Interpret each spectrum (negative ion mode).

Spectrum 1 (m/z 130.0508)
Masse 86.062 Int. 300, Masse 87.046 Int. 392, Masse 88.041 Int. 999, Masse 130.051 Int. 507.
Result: Main product ions: 88.041 C3H6NO2-, 87.046 C4H7O2-. Ion formula C5H8NO3-; adduct and structure open. Class: Carboxylic acids and derivatives. (p = 1.00). Retention 6.1 min. CE 40.

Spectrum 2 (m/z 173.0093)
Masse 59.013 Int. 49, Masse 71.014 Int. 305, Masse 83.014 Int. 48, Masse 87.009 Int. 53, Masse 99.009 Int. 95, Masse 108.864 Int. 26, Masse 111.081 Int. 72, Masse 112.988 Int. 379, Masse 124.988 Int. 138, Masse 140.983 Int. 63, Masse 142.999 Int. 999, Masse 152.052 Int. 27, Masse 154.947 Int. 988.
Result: Fragments: 142.999 C5H3O5-, 112.988 C4HO4-, 99.009 C4H3O3-, 71.014 C3H3O2-. Ion formula C6H5O6-; adduct and structure open. Class: Lactones. (p = 1.00). Retention 6.4 min. CE 40.

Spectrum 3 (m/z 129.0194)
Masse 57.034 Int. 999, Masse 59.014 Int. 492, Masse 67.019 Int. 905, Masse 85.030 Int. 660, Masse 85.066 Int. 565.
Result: C5H5O4-; most likely C5H6O4 as [M-H]-. No structure assigned. (p = 0.92). Retention 6.2 min. CE 40.

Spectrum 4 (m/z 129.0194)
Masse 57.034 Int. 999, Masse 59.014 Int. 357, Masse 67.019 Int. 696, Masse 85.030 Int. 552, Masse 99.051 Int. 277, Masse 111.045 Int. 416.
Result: Assigned ions: 85.030 C4H5O2-, 67.019 C4H3O-, 59.014 C2H3O2-, 57.034 C3H5O-. C5H5O4-; most likely C5H6O4 as [M-H]-. No structure assigned. (p = 0.92). Retention 6.0 min. CE 40.
Ranked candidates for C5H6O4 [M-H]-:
  3-hydroxy-2,3-dihydrofuran-5-carboxylic acid, O=C(O)C1=CC(O)CO1: 7%
  5-hydroxy-5-(hydroxymethyl)furan-2-one, O=C1C=CC(O)(CO)O1: 5%
  O=C(O)C(O)=CC=CO (in silico): 3%
  not listed: 85%

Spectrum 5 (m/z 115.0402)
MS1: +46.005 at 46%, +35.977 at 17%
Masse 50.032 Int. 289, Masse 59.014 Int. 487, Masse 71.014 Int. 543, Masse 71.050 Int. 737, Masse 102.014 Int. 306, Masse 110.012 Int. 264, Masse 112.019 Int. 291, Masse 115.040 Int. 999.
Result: Main product ions: 71.050 C4H7O-, 71.014 C3H3O2-. C5H7O3-; most likely C5H8O3 as [M-H]-. No structure assigned. (p = 0.91). Retention 6.0 min. CE 40.
Ranked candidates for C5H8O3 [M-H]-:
  5-oxopentanoate, O=CCCCC(=O)O: 14%
  4-methyloxetane-2-carboxylic acid, CC1CC(C(=O)O)O1: 12%
  4-(1-hydroxyethyl)oxetan-2-one, CC(O)C1CC(=O)O1: 5%
  not listed: 69%

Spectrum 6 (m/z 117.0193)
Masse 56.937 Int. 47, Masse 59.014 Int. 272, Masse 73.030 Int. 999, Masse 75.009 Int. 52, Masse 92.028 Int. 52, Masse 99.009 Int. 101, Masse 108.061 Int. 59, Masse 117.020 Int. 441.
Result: Assigned ions: 99.009 C4H3O3-, 75.009 C2H3O3-, 73.030 C3H5O2-, 59.014 C2H3O2-. Ion formula C4H5O4-; adduct and structure open. (p = 1.00). Retention 6.2 min. CE 40.

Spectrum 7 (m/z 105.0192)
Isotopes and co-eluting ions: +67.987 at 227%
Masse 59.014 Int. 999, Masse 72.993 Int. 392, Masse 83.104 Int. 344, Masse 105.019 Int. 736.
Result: Assigned ions: 72.993 C2HO3-, 59.014 C2H3O2-. Ion formula C3H5O4-; adduct and structure open. (p = 1.00). Retention 6.2 min. CE 40.

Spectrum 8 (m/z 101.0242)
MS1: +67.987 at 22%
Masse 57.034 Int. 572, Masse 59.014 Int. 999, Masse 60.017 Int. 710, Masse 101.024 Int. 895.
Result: Fragment formulas: 59.014 C2H3O2-, 57.034 C3H5O-. C4H5O3-; most likely C4H6O3 as [M-H]-. No structure assigned. (p = 0.94). Retention 6.0 min. CE 40.
Ranked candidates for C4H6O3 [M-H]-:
  2-hydroxy-2-butenoic acid, CC=C(O)C(=O)O: 4%
  T-HCA, O=C(O)C=CCO: 4%
  3-hydroxybut-2-enoic acid, CC(O)=CC(=O)O: 3%
  not listed: 89%

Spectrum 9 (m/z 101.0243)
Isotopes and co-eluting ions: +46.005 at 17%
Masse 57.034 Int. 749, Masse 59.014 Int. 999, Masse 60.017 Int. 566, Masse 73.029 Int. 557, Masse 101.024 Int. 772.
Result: Main product ions: 73.029 C3H5O2-, 59.014 C2H3O2-, 57.034 C3H5O-. C4H5O3-; most likely C4H6O3 as [M-H]-. No structure assigned. (p = 0.98). Retention 6.2 min. CE 40.
Ranked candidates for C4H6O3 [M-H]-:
  2-Oxobutyric acid, CCC(=O)C(=O)O: 6%
  3-hydroxybut-2-enoic acid, CC(O)=CC(=O)O: 6%
  Methylmalonic acid semialdehyde, CC(C=O)C(=O)O: 4%
  not listed: 84%

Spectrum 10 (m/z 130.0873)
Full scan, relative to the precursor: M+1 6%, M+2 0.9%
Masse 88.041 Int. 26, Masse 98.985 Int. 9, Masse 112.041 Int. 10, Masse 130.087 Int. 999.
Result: Ion formula C6H12NO2-; adduct and structure open. (p = 0.98). Retention 6.1 min. CE 40.

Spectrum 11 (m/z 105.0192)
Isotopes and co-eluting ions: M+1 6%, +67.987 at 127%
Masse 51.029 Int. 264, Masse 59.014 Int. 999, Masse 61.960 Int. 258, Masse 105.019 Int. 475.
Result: Ion formula C3H5O4-; adduct and structure open. (p = 1.00). Retention 6.4 min. CE 40.

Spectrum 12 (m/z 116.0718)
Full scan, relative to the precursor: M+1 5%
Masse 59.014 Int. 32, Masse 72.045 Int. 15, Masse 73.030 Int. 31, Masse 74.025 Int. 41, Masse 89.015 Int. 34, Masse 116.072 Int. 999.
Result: Ion formula C5H10NO2-; adduct and structure open. Class: Carboxylic acids and derivatives. (p = 1.00). Retention 6.3 min. CE 40.

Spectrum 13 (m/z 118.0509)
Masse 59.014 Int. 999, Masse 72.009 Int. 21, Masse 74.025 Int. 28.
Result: C4H8NO3-; most likely C4H9NO3 as [M-H]-. No structure assigned. Class: Carboxylic acids and derivatives. (p = 0.95). Retention 6.1 min. CE 40.
Ranked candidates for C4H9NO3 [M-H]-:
  threonine, CC(O)C(N)C(=O)O: 44%
  N-hydroxy-N-(2-hydroxyethyl)acetamide, CC(=O)N(O)CCO: 9%
  .gamma.-Amino-.beta.-hydroxybutyric acid, NCC(O)CC(=O)O: 8%
  N-ethoxy-N-hydroxyacetamide, CCON(O)C(C)=O: 8%
  N-hydroxy-N-(1-hydroxyethyl)acetamide, CC(=O)N(O)C(C)O: 5%
  not listed: 26%

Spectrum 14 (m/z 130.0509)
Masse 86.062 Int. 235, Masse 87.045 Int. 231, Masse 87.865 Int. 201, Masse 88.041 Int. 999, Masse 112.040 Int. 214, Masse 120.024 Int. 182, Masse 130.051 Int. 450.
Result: Peaks explained: 88.041 C3H6NO2-, 87.045 C4H7O2-, 86.062 C4H8NO-. Ion formula C5H8NO3-; adduct and structure open. Class: Carboxylic acids and derivatives. (p = 1.00). Retention 6.3 min. CE 40.

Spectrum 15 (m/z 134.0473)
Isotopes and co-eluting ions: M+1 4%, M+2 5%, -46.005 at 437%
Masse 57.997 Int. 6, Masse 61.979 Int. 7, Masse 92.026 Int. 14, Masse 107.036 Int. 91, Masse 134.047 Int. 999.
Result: Peaks explained: 107.036 C4H3N4-, 92.026 C4H2N3-. Ion formula C5H4N5-; adduct and structure open. (p = 1.00). Retention 6.4 min. CE 40.

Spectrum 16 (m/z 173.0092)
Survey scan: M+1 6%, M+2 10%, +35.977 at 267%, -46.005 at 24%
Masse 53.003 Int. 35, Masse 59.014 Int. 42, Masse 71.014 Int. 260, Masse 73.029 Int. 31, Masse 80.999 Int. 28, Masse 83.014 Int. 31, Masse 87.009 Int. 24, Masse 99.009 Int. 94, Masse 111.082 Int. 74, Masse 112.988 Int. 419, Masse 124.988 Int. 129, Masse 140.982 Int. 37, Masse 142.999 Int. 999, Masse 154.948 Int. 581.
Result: Peaks explained: 142.999 C5H3O5-, 112.988 C4HO4-, 99.009 C4H3O3-, 71.014 C3H3O2-. Ion formula C6H5O6-; adduct and structure open. Class: Lactones. (p = 1.00). Retention 6.2 min. CE 40.

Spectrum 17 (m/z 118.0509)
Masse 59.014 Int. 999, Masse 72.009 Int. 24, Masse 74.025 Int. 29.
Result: C4H8NO3-; most likely C4H9NO3 as [M-H]-. No structure assigned. Class: Carboxylic acids and derivatives. (p = 0.95). Retention 6.3 min. CE 40.
Ranked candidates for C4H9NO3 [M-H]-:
  threonine, CC(O)C(N)C(=O)O: 44%
  N-hydroxy-N-(2-hydroxyethyl)acetamide, CC(=O)N(O)CCO: 9%
  .gamma.-Amino-.beta.-hydroxybutyric acid, NCC(O)CC(=O)O: 8%
  N-ethoxy-N-hydroxyacetamide, CCON(O)C(C)=O: 8%
  N-hydroxy-N-(1-hydroxyethyl)acetamide, CC(=O)N(O)C(C)O: 5%
  not listed: 26%

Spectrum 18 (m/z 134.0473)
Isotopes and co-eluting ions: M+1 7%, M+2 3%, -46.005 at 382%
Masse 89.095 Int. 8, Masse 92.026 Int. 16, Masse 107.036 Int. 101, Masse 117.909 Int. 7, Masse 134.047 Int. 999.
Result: Main product ions: 107.036 C4H3N4-, 92.026 C4H2N3-. Ion formula C5H4N5-; adduct and structure open. (p = 1.00). Retention 6.2 min. CE 40.

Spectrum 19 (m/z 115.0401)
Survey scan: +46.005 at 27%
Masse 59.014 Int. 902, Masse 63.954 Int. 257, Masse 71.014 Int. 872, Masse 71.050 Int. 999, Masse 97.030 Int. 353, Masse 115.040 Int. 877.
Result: Fragment formulas: 97.030 C5H5O2-, 71.050 C4H7O-, 71.014 C3H3O2-, 59.014 C2H3O2-. C5H7O3-; most likely C5H8O3 as [M-H]-. No structure assigned. (p = 0.98). Retention 6.2 min. CE 40.
Ranked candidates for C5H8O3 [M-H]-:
  5-oxopentanoate, O=CCCCC(=O)O: 34%
  2-hydroperoxypent-1-en-3-one, C=C(OO)C(=O)CC: 8%
  2-methylbut-2-eneperoxoic acid, CC=C(C)C(=O)OO: 7%
  Levulinic acid, CC(=O)CCC(=O)O: 3%
  not listed: 48%

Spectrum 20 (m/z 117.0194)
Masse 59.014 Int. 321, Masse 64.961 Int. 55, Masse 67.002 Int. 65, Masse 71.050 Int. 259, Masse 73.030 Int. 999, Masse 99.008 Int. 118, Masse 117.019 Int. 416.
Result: Fragments: 73.030 C3H5O2-, 59.014 C2H3O2-. Ion formula C4H5O4-; adduct and structure open. (p = 1.00). Retention 6.0 min. CE 40.

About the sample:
Species: Homo sapiens
Instrument: Thermo Q Exactive Plus Orbitrap
Study design: Metabolomics of myeloid cells isolated from glioblastoma patients, comparing tumor-infiltrating cells with peripheral blood cells. The study examines the creatine pathway in tumor-associated myeloid cells.
This injection: material: peripheral blood myeloid cells; clinical group: glioblastoma; chromatography: HILIC; Water''s Xbridge amide (100 x 3mm, 3.5 um); treatment: PBMC
Project: Title: Myeloid cell-derived creatine in the hypoxic niche promotes glioblastoma growth
